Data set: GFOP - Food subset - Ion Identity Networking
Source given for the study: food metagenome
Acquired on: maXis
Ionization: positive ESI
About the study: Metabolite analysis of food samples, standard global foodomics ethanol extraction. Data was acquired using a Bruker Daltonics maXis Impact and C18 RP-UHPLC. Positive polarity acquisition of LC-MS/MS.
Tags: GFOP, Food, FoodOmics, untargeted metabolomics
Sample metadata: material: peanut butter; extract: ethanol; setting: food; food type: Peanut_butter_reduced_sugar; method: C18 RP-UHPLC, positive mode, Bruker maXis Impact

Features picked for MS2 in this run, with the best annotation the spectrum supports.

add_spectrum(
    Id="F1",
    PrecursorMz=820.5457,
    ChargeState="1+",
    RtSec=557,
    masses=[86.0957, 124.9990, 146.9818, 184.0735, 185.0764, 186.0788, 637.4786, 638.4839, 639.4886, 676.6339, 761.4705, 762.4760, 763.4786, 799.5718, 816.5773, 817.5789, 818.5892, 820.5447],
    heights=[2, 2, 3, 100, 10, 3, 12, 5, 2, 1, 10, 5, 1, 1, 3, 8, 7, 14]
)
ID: Ion formula C44H80NNaO9P+; adduct and structure open. Class: Glycerophospholipids.
Fragment ions: 820.5447 C44H80NNaO9P+ precursor | 761.4705 C41H71NaO9P+

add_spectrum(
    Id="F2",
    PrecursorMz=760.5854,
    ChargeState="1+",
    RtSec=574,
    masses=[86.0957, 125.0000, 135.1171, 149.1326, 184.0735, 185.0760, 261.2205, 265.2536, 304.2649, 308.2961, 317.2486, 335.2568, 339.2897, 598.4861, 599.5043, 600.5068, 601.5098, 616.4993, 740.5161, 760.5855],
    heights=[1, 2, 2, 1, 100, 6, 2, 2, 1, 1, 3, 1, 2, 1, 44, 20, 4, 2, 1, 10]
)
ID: Lipid: PC 34:1 (C42H82NO8P, [M+H]+). Only the total of carbons and double bonds is known.
Fragment ions: 599.5043 C39H67O4+ | 184.0735 C5H15NO4P+

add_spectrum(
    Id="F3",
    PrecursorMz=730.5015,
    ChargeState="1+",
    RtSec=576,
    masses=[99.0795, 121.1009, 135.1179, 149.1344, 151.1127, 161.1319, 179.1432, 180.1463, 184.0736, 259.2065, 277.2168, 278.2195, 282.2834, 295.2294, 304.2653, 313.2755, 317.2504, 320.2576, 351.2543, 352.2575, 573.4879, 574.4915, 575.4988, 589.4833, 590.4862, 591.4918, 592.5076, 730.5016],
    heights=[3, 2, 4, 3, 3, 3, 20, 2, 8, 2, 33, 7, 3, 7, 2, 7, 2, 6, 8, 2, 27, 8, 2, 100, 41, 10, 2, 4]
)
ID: Ion formula C39H73NO9P+; adduct and structure open. Class: Glycerophospholipids.
Fragment ions: 730.5016 C39H73NO9P+ precursor | 589.4833 C37H65O5+ | 573.4879 C37H65O4+ | 320.2576 C20H34NO2+ | 277.2168 C18H29O2+ | 184.0736 C5H15NO4P+ | 179.1432 C12H19O+

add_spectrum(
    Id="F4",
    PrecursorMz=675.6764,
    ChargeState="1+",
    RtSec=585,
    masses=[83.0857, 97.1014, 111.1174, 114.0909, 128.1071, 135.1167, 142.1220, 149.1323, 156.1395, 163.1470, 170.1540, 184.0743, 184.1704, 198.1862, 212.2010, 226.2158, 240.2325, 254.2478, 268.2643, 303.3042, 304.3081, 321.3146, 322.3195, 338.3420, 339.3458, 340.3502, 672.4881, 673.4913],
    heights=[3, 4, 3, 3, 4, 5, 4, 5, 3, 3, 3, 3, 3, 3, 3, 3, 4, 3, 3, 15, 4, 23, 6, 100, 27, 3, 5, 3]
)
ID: Ion formula C44H87N2O2+; adduct and structure open. Class: Fatty Acyls.
Fragment ions: 338.3420 C22H44NO+ | 321.3146 C22H41O+ | 303.3042 C22H39+ | 149.1323 C11H17+ | 142.1220 C8H16NO+ | 135.1167 C10H15+

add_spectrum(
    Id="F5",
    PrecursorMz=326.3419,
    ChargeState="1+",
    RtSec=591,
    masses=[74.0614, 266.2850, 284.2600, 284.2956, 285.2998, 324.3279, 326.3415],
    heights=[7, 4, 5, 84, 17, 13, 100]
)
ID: C21H44NO+; most likely C21H43NO as [M+H]+. No structure assigned.
Fragment ions: 326.3415 C21H44NO+ precursor | 284.2956 C18H38NO+ | 266.2850 C18H36N+
Structure candidates for C21H43NO [M+H]+, most likely first: N-propan-2-yloctadecanamide, CCCCCCCCCCCCCCCCCC(=O)NC(C)C 33% | 16-methyl-N-propan-2-ylheptadecanamide, CC(C)CCCCCCCCCCCCCCC(=O)NC(C)C 3% | other 64%

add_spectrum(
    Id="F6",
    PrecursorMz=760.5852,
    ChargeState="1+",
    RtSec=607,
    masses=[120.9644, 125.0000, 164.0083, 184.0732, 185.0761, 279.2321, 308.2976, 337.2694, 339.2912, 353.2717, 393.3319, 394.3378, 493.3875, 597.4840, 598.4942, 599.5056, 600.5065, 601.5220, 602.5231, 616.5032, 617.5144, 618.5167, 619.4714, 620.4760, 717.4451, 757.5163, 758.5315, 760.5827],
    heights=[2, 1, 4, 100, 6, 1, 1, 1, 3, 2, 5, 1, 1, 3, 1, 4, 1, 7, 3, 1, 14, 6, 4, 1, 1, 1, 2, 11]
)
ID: phosphatidylcholine; PC 34:1; C42H82NO8P; [M+H]+. Only the total of carbons and double bonds is known.
Fragment ions: 760.5827 C42H83NO8P+ precursor | 619.4714 C34H68O7P+ | 617.5144 C39H69O5+ | 184.0732 C5H15NO4P+

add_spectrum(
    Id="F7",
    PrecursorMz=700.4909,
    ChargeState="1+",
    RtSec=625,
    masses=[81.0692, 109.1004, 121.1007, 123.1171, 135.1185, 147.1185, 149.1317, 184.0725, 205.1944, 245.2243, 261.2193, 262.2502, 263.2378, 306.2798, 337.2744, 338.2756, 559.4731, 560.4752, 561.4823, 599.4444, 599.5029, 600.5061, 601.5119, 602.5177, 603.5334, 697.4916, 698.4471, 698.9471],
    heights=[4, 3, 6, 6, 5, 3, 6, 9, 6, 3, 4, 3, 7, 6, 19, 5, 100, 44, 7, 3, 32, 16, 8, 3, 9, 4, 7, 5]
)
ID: Ion formula C38H71NO8P+; adduct and structure open.
Fragment ions: 559.4731 C36H63O4+ | 337.2744 C21H37O3+ | 306.2798 C20H36NO+ | 263.2378 C18H31O+ | 205.1944 C15H25+ | 184.0725 C5H15NO4P+ | 149.1317 C11H17+ | 123.1171 C9H15+ | 121.1007 C9H13+

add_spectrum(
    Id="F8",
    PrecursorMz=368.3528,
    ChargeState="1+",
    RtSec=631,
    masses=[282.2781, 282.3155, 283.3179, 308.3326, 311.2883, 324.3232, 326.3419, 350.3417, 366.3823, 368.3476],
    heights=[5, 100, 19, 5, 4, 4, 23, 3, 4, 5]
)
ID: Ion formula C23H46NO2+; adduct and structure open.
Fragment ions: 368.3476 C23H46NO2+ precursor | 326.3419 C21H44NO+ | 282.3155 C19H40N+ | 282.2781 C18H36NO+

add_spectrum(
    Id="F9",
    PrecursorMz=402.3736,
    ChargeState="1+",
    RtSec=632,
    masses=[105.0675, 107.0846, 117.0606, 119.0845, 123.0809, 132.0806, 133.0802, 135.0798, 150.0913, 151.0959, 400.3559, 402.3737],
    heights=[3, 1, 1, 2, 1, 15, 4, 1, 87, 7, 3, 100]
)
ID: C27H48NO+; most likely C27H47NO as [M+H]+. No structure assigned.
Fragment ions: 402.3737 C27H48NO+ precursor | 150.0913 C9H12NO+ | 132.0806 C9H10N+
Structure candidates for C27H47NO [M+H]+, most likely first: N-octadecyl-3-phenylpropanamide, CCCCCCCCCCCCCCCCCCNC(=O)CCc1ccccc1 18% | CCCCCCCCCCCCCCCCCCNC(=O)c1ccc(CC)cc1 (in silico) 11% | other 71%

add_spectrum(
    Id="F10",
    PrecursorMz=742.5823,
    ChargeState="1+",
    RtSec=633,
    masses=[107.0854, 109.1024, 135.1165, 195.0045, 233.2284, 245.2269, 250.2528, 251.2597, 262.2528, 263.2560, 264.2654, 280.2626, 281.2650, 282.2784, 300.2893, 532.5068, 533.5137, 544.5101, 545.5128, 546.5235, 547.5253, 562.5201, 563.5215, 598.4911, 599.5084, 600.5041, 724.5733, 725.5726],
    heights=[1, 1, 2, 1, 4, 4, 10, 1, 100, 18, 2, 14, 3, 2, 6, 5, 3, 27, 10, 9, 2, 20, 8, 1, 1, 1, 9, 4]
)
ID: C42H80NO9+; most likely C42H79NO9 as [M+H]+. No structure assigned. Class: Sphingolipids.
Fragment ions: 724.5733 C42H78NO8+ | 562.5201 C36H68NO3+ | 546.5235 C36H68NO2+ | 544.5101 C36H66NO2+ | 532.5068 C35H66NO2+ | 300.2893 C18H38NO2+ | 280.2626 C18H34NO+ | 262.2528 C18H32N+ | 250.2528 C17H32N+ | 245.2269 C18H29+

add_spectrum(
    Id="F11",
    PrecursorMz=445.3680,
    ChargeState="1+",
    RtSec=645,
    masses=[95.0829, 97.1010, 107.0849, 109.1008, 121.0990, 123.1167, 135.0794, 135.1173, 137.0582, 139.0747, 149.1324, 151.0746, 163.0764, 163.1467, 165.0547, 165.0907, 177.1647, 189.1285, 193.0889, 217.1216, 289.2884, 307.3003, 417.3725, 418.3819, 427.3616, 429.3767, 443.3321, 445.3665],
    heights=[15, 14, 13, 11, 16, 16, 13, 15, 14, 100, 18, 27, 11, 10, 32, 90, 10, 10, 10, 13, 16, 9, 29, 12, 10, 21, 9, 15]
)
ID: Ion formula C29H49O3+; adduct and structure open.
Fragment ions: 445.3665 C29H49O3+ precursor | 417.3725 C28H49O2+ | 307.3003 C21H39O+ | 289.2884 C21H37+ | 217.1216 C14H17O2+ | 165.0907 C10H13O2+ | 165.0547 C9H9O3+ | 151.0746 C9H11O2+ | 149.1324 C11H17+ | 139.0747 C8H11O2+ | 135.1173 C10H15+ | 135.0794 C9H11O+ | 123.1167 C9H15+ | 109.1008 C8H13+ | 107.0849 C8H11+ | 97.1010 C7H13+
Structure candidates for C29H48O3 [M+H]+, most likely first: Cc1c(C)c2c(c(C=O)c1O)CCC(C)(CCCC(C)CCCC(C)CCCC(C)C)O2 8% | CC(=CCC1=C(C)C(=O)C2(C)OC2(C)C1=O)CCCC(C)CCCC(C)CCCC(C)C 4% | other 88%

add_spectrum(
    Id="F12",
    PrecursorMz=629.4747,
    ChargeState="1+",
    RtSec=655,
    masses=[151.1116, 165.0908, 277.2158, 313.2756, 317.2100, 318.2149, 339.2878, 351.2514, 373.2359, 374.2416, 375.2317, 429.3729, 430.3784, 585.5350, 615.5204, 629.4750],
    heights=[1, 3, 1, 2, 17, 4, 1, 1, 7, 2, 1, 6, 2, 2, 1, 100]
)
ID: Ion formula probably C37H66NaO6+.
Fragment ions: 629.4750 C37H66NaO6+ precursor | 429.3729 C29H49O2+ | 373.2359 C21H34NaO4+ | 317.2100 C20H29O3+ | 277.2158 C18H29O2+ | 165.0908 C10H13O2+
